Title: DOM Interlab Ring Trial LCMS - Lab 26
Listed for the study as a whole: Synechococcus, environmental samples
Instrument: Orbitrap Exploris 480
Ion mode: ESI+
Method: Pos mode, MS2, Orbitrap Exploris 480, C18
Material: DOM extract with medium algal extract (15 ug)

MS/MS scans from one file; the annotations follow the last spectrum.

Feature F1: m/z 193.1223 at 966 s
# Large
133.1013 [C10H13+ (C2H4O2 lost)]; 147.1170 [C11H15+ (CH2O2 lost)]; 151.1120 [C10H15O+ (C2H2O lost)]; 175.1118 [C12H15O+ (H2O lost)]; 193.1225 [precursor]
# Small
49.0383; 123.0805 [C8H11O+ (C4H6O lost)]; 135.0805 [C9H11O+ (C3H6O lost)]; 165.1273 [C11H17O+ (CO lost)]; 175.0756
Feature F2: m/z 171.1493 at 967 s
# Large
72.0444 [C3H6NO+ (C6H13N lost)]; 89.0709 [C3H9N2O+ (C6H10 lost)]; 171.1491 [precursor]
# Small
46.0651 [C2H8N+]; 83.0854 [C6H11+ (C3H8N2O lost)]; 111.0440; 111.0803 [C7H11O+ (C2H8N2 lost)]; 125.0960 [C8H13O+ (CH6N2 lost)]; 148.0182; 153.0909
Feature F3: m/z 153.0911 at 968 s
# Large
93.0699 [C7H9+ (C2H4O2 lost)]; 95.0492 [C6H7O+ (C3H6O lost)]; 107.0855 [C8H11+ (CH2O2 lost)]; 111.0804 [C7H11O+ (C2H2O lost)]; 111.9685; 125.0598 [C7H9O2+ (C2H4 lost)]; 129.9789; 130.0170; 135.0804 [C9H11O+ (H2O lost)]; 153.0910 [precursor]
Feature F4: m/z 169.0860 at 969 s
# Large
81.0699 [C6H9+ (C3H4O3 lost)]; 109.0648 [C7H9O+ (C2H4O2 lost)]; 123.0805 [C8H11O+ (CH2O2 lost)]; 169.0860 [precursor]
# Small
111.0441 [C6H7O2+ (C3H6O lost)]; 123.1170; 127.0754 [C7H11O2+ (C2H2O lost)]; 137.0599 [C8H9O2+ (CH4O lost)]; 141.0911; 151.0753 [C9H11O2+ (H2O lost)]
Feature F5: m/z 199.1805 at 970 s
# Large
74.0964 [C4H12N+]; 100.0757 [C5H10NO+ (C6H13N lost)]; 199.1805 [precursor]
# Small
69.0700 [C5H9+]; 83.0856 [C6H11+]; 121.1011 [C9H13+ (C2H10N2O lost)]; 125.0023; 139.0753; 167.0703; 181.0854
Feature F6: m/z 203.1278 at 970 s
# Large
83.0856 [C6H11+]; 97.1013 [C7H13+]; 107.0856 [C8H11+ (C2H8O4 lost)]; 125.0963 [C8H13O+ (C2H6O3 lost)]; 129.8994; 153.0789; 157.1008; 175.1119; 189.1124 [C9H17O4+ (CH2 lost)]; 203.1276 [precursor]
Feature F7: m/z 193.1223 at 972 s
# Large
109.1011 [C8H13+ (C4H4O2 lost)]; 119.0859 [C9H11+ (C3H6O2 lost)]; 133.1014 [C10H13+ (C2H4O2 lost)]; 147.1171 [C11H15+ (CH2O2 lost)]; 151.0756 [C9H11O2+ (C3H6 lost)]; 151.1120 [C10H15O+ (C2H2O lost)]; 175.1120 [C12H15O+ (H2O lost)]; 193.1224 [precursor]
# Small
59.0491 [C3H7O+]; 133.0648 [C9H9O+ (C3H8O lost)]
Feature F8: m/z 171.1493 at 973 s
# Large
46.0651 [C2H8N+]; 72.0443 [C3H6NO+ (C6H13N lost)]; 89.0709 [C3H9N2O+ (C6H10 lost)]; 171.1492 [precursor]
# Small
83.0856 [C6H11+ (C3H8N2O lost)]; 111.0440; 111.0806 [C7H11O+ (C2H8N2 lost)]; 125.0961 [C8H13O+ (CH6N2 lost)]; 147.9452; 153.0911

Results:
F1 (193.1223): The ion is C12H17O2+.
Possible structures (probability): Jasmonic acid, CCC=CCC1C(=O)CCC1CC(=O)O as [M+H-H2O]+ (0.30); 1-propan-2-yl-1,2,3,3a-tetrahydroindene-4,6-dione, CC(C)C1CCC2C(=O)CC(=O)C=C21 as [M+H]+ (0.05); 4,4,5-trimethyl-5,6-dihydro-3H-chromen-2-one, CC1CC=CC2=C1C(C)(C)CC(=O)O2 as [M+H]+ (0.04); other (0.61)
F2 (171.1493): Ion C9H19N2O+, likely [M+H]+ of C9H18N2O; structure open.
Possible structures for C9H18N2O [M+H]+ (probability): 3-Cyclohexyl-1,1-dimethylurea, CN(C)C(=O)NC1CCCCC1 (0.44); other (0.56)
F3 (153.0911): The ion is C9H13O2+.
F4 (169.0860): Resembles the [M+H-H2O]+ spectrum of Vanylglycol (COc1cc(C(O)CO)ccc1O, m/z 167.0703); the precursor differs by +H2. (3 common, 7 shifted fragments) That gives C9H13O3+. Probably two more hydrogens (a reduced form); the site is not known. The link is tentative.
F5 (199.1805): Ion C11H23N2O+, likely [M+H]+ of C11H22N2O; structure open. Likely class: Organic carbonic acids and derivatives.
Possible structures for C11H22N2O [M+H]+ (probability): 3-cyclohexyl-1,1-diethylurea, CCN(CC)C(=O)NC1CCCCC1 (0.24); 3-(cyclopentylmethyl)-1,1-diethylurea, CCN(CC)C(=O)NCC1CCCC1 (0.06); other (0.70)
F6 (203.1278): The ion is C10H19O4+. Possibly formed in the source.
F7 (193.1223): The ion is C12H17O2+.
F8 (171.1493): Ion C9H19N2O+, likely [M+H]+ of C9H18N2O; structure open.
Possible structures for C9H18N2O [M+H]+ (probability): 3-Cyclohexyl-1,1-dimethylurea, CN(C)C(=O)NC1CCCCC1 (0.44); other (0.56)
